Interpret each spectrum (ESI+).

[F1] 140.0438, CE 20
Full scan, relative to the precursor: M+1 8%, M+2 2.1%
(42.033 100.0)[C2H4N+ (loss of C3H2N2O2)] (43.017 12.5)[C2H3O+ (loss of C3H3N3O)] (43.029 6.6) (44.012 7.5)[CH2NO+ (loss of C4H4N2O)] (44.021 2.8) (53.013 3.1) (54.021 2.8) (69.044 20.4)[C3H5N2+ (loss of C2HNO2)] (71.025 2.9) (140.043 2.8)
Result: Ion formula C5H6N3O2+; adduct and structure open. May be an in-source fragment. Eluted at 5.8 min.

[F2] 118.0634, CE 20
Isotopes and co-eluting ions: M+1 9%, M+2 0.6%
(50.014 15.8) (51.023 40.0)[C4H3+ (loss of C4H5N)] (53.001 12.1) (62.015 10.5) (63.022 32.2)[C5H3+ (loss of C3H5N)] (64.029 16.4) (65.038 55.4)[C5H5+ (loss of C3H3N)] (91.053 100.0)[C7H7+ (loss of HCN)] (92.057 7.1) (118.063 64.3)[precursor]
Result: Ion formula C8H8N+; adduct and structure open. Class: Indoles and derivatives. Eluted at 5.9 min.

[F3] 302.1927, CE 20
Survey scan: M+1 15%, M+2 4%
(43.017 20.1)[C2H3O+] (55.054 22.7)[C4H7+] (56.048 23.0)[C3H6N+] (57.033 33.8)[C3H5O+] (60.080 49.7)[C3H10N+] (81.068 15.2)[C6H9+] (84.042 18.9) (85.027 100.0)[C4H5O2+] (95.085 24.0)[C7H11+] (302.192 34.5)[precursor]
Result: Level 3: CAR 8:1;O | C15H27NO5 | [M+H]+. Eluted at 6.0 min.

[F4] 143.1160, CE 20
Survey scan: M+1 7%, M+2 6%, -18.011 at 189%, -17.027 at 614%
(41.038 72.3)[C3H5+] (42.033 28.0)[C2H4N+] (44.049 26.4)[C2H6N+ (loss of C5H9NO)] (69.032 59.9)[C4H5O+ (loss of C3H10N2)] (70.065 100.0)[C4H8N+ (loss of C3H7NO)] (98.059 38.5)[C5H8NO+ (loss of C2H7N)] (99.099 9.3) (126.090 63.5)[C7H12NO+ (loss of NH3)] (126.114 12.4) (127.095 12.4)
Result: Ion formula C7H15N2O+; adduct and structure open. Eluted at 5.7 min.

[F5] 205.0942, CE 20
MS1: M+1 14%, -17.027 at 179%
(115.053 41.7)[C9H7+ (loss of C2H6N2O2)] (117.056 29.1) (118.064 49.6)[C8H8N+ (loss of C3H5NO2)] (130.064 12.1)[C9H8N+ (loss of C2H5NO2)] (143.071 23.1) (144.079 31.3)[C10H10N+ (loss of CH3NO2)] (146.058 100.0)[C9H8NO+ (loss of C2H5NO)] (147.061 12.3) (159.089 14.1)[C10H11N2+ (loss of CH2O2)] (188.069 34.1)[C11H10NO2+ (loss of NH3)]
Result: Ion formula C11H13N2O2+; adduct and structure open. Class: Indoles and derivatives. Eluted at 5.9 min.

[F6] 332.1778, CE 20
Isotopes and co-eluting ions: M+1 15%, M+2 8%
(54.034 20.2)[C3H4N+] (55.017 29.6)[C3H3O+] (55.054 23.5)[C4H7+] (72.080 87.2)[C4H10N+] (82.028 13.3)[C4H4NO+] (88.039 13.0)[C3H6NO2+] (141.008 51.2) (169.004 52.6) (187.105 100.0)[C8H15N2O3+] (201.030 52.7)
Result: Likely formula C14H25N3O6 ([M+H]+, ion C14H26N3O6+). Eluted at 6.0 min.

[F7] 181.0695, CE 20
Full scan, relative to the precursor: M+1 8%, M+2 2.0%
(42.033 38.4)[C2H4N+] (67.028 13.4)[C3H3N2+] (69.044 21.5)[C3H5N2+] (110.070 20.2)[C5H8N3+ (loss of C2HNO2)] (122.056 7.3) (137.080 10.8)[C6H9N4+ (loss of CO2)] (138.064 68.6)[C6H8N3O+ (loss of HNCO)] (163.059 26.0)[C7H7N4O+ (loss of H2O)] (164.062 5.4) (181.069 100.0)[precursor]
Result: Ion formula C7H9N4O2+; adduct and structure open. Class: Imidazopyrimidines. Eluted at 5.5 min.

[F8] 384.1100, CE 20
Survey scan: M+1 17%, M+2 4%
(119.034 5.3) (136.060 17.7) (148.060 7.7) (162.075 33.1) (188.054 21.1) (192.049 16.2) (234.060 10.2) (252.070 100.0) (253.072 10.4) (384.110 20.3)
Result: [M+H]+ of C14H17N5O8: S-N6-succinyladenosine, O=C(O)CC(Nc1ncnc2c1ncn2C1OC(CO)C(O)C1O)C(=O)O. Class: Purine nucleosides. Eluted at 5.5 min.
Ranked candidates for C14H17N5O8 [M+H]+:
  0.96 S-N6-succinyladenosine, O=C(O)CC(Nc1ncnc2c1ncn2C1OC(CO)C(O)C1O)C(=O)O
  0.04 none of these

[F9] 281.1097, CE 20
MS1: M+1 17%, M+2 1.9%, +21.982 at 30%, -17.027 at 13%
(56.049 20.5) (83.059 12.0)[C4H7N2+] (84.044 51.1)[C4H6NO+] (101.071 8.2)[C4H9N2O+] (107.048 87.5)[C7H7O+] (129.065 10.8)[C5H9N2O2+] (130.049 100.0)[C5H8NO3+] (131.052 9.0) (147.075 22.7)[C5H11N2O3+] (152.069 36.8)[C8H10NO2+]
Result: Level 3: related to the [M+H]+ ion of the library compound, NC(=O)CCC(NC(=O)CCc1ccccc1)C(=O)O, with +O -CH2 (+1.9793 Da). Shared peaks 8, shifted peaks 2. That gives C13H16N2O5 ([M+H]+). Treat the relationship as a lead only. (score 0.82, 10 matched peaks). Eluted at 5.6 min.

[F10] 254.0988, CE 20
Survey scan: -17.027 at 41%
(45.033 100.0)[C2H5O+] (53.038 29.0)[C4H5+] (56.048 34.3)[C3H6N+] (84.044 25.1)[C4H6NO+] (84.080 32.4)[C5H10N+] (135.066 46.5)[C5H11O4+] (162.089 23.4)[C10H12NO+ (loss of C2H4O4)] (195.063 31.1)[C10H11O4+ (loss of C2H5NO)] (208.094 45.5)[C11H14NO3+ (loss of CH2O2)] (209.126 17.9)
Result: Likely formula C12H15NO5 ([M+H]+, ion C12H16NO5+). Class: Carboxylic acids and derivatives. Eluted at 5.8 min.

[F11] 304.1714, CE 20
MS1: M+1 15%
(43.017 66.7)[C2H3O+] (57.033 23.9)[C3H5O+] (60.080 26.2)[C3H10N+] (85.027 20.8)[C4H5O2+] (125.058 16.2)[C7H9O2+] (129.053 100.0)[C6H9O3+] (141.016 12.8)[C6H5O4+] (143.068 10.9)[C7H11O3+] (227.089 8.5)[C11H15O5+ (loss of C3H11NO)] (304.172 41.8)[precursor]
Result: Ion formula C14H26NO6+; adduct and structure open. Class: Fatty Acyls. Eluted at 5.7 min.

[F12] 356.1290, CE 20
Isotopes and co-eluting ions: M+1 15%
(43.018 11.8)[C2H3O+] (57.033 11.7)[C3H5O+] (85.029 9.4)[C4H5O2+] (121.063 86.9)[C8H9O+] (122.066 11.5) (138.089 23.4)[C8H12NO+] (141.016 14.1)[C6H5O4+] (180.062 31.0) (180.099 100.0) (180.137 13.2)[C11H18NO+]
Result: Likely formula C16H21NO8 ([M+H]+, ion C16H22NO8+). Eluted at 5.8 min.
Ranked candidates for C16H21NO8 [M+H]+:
  0.21 CC(=O)NCCc1ccc(OC2OC(C(=O)O)C(O)C(O)C2O)cc1 (in silico)
  0.79 none of these

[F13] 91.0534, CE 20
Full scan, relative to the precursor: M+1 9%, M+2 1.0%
(41.038 8.8)[C3H5+ (loss of C4H2)] (43.989 4.1) (50.014 8.7) (51.021 4.7)[C4H3+ (loss of C3H4)] (53.001 9.5) (61.005 2.8) (62.014 13.6) (63.022 5.7)[C5H3+ (loss of C2H4)] (65.038 100.0)[C5H5+ (loss of C2H2)] (91.054 13.3)[precursor]
Result: Ion formula C7H7+; adduct and structure open. Eluted at 5.9 min.

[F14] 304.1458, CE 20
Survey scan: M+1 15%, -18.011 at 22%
(43.018 64.9)[C2H3O+] (44.049 32.7)[C2H6N+] (60.081 29.9)[C3H10N+] (69.069 24.2)[C5H9+] (70.028 66.4)[C3H4NO+] (74.022 35.8)[C2H4NO2+] (86.095 100.0)[C5H12N+] (132.100 46.3)[C6H14NO2+] (145.058 26.8) (173.053 26.5)[C6H9N2O4+]
Result: Likely formula C12H21N3O6 ([M+H]+, ion C12H22N3O6+). Eluted at 5.8 min.

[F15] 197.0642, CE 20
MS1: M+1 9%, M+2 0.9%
(42.033 21.1)[C2H4N+] (43.017 4.2) (69.044 6.6)[C3H5N2+] (121.026 5.7) (140.043 100.0)[C5H6N3O2+ (loss of C2H3NO)] (141.046 2.9) (158.052 2.4) (169.070 3.0) (182.041 9.7) (197.065 60.2)[precursor]
Result: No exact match. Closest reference: Isocaffeine, Cn1c(=O)c2ncn(C)c2n(C)c1=O ([M+H]+ 195.0877), shifted by +1.9793 (+O -CH2). 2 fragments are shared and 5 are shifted. Ion C7H9N4O3+, neutral C7H8N4O3. The scaffold is a hypothesis. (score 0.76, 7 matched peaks). Eluted at 5.8 min.

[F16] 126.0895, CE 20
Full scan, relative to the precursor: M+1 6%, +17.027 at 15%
(41.038 70.1)[C3H5+ (loss of C4H7NO)] (45.032 6.5)[C2H5O+ (loss of C5H7N)] (51.025 5.8) (53.037 5.4)[C4H5+ (loss of C3H7NO)] (68.049 18.1)[C4H6N+ (loss of C3H6O)] (69.033 61.5)[C4H5O+ (loss of C3H7N)] (70.064 100.0)[C4H8N+ (loss of C3H4O)] (98.058 76.2)[C5H8NO+ (loss of C2H4)] (99.068 7.3) (126.090 56.2)[precursor]
Result: Ion formula C7H12NO+; adduct and structure open. May be an in-source fragment. Eluted at 5.7 min.

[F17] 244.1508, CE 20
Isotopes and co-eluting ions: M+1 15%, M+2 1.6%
(55.054 6.0)[C4H7+] (57.032 5.7)[C3H5O+] (60.080 20.8)[C3H10N+] (83.048 13.4)[C5H7O+] (85.027 100.0)[C4H5O2+] (86.032 2.7) (144.099 2.1) (185.079 18.5)[C9H13O4+ (loss of C3H9N)] (244.150 6.3)
Result: Ion formula C12H22NO4+; adduct and structure open. Class: Fatty Acyls. Eluted at 5.9 min.

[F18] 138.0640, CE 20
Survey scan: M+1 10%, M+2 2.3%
(41.025 5.5) (42.033 100.0)[C2H4N+ (loss of C4H4N2O)] (53.013 14.0)[C2HN2+ (loss of C4H7NO)] (54.033 5.5)[C3H4N+ (loss of C3H4N2O)] (56.049 17.3)[C3H6N+ (loss of C3H2N2O)] (67.029 6.8)[C3H3N2+ (loss of C3H5NO)] (69.045 4.6)[C3H5N2+ (loss of C3H3NO)] (83.059 8.1)[C4H7N2+ (loss of C2HNO)] (110.070 5.0)[C5H8N3+ (loss of CO)] (138.067 4.4)[precursor]
Result: Likely formula C6H7N3O ([M+H]+, ion C6H8N3O+). Eluted at 5.6 min.

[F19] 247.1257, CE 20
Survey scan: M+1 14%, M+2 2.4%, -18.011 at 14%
(43.017 27.1)[C2H3O+] (43.053 9.2)[C3H7+] (44.049 50.9)[C2H6N+] (46.028 79.8)[CH4NO+] (70.028 85.4)[C3H4NO+] (74.023 45.3)[C2H4NO2+] (86.095 100.0)[C5H12N+] (132.100 19.3)[C6H14NO2+] (166.085 13.7)[C9H12NO2+ (loss of CH7NO3)] (201.121 40.1)[C9H17N2O3+ (loss of CH2O2)]
Result: Likely formula C10H18N2O5 ([M+H]+, ion C10H19N2O5+). Eluted at 5.6 min.
Ranked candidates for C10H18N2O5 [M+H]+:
  0.35 beta-Aspartylleucine, CC(C)CC(NC(=O)CC(N)C(=O)O)C(=O)O
  0.65 none of these

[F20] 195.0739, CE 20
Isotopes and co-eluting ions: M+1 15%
(44.014 11.4)[CH2NO+] (53.001 8.0)[C3HO+] (53.037 7.6)[C4H5+] (65.038 100.0)[C5H5+] (92.047 21.0) (94.027 13.2)[C5H4NO+] (112.037 8.8) (120.043 49.3)[C7H6NO+ (loss of C2H5NO2)] (140.034 18.7)[C6H6NO3+ (loss of C3H5N)] (151.084 19.8)[C8H11N2O+ (loss of CO2)]
Result: Likely formula C9H10N2O3 ([M+H]+, ion C9H11N2O3+). Class: Benzene and substituted derivatives. Eluted at 6.0 min.
Ranked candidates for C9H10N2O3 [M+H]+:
  0.37 4-Aminohippuric acid, Nc1ccc(C(=O)NCC(=O)O)cc1
  0.63 none of these

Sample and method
Source: Homo sapiens
Instrument: Bruker TIMS tof MS
Sample metadata: material: urine; extract: FASP filtrate; factor: Metabolite peak Area; chromatography: Reversed phase; Bruker Intensity Solo 1.8 C18-2 (2.1 × 100 mm 1.8 μm 90 Å); sample source: Urine
Data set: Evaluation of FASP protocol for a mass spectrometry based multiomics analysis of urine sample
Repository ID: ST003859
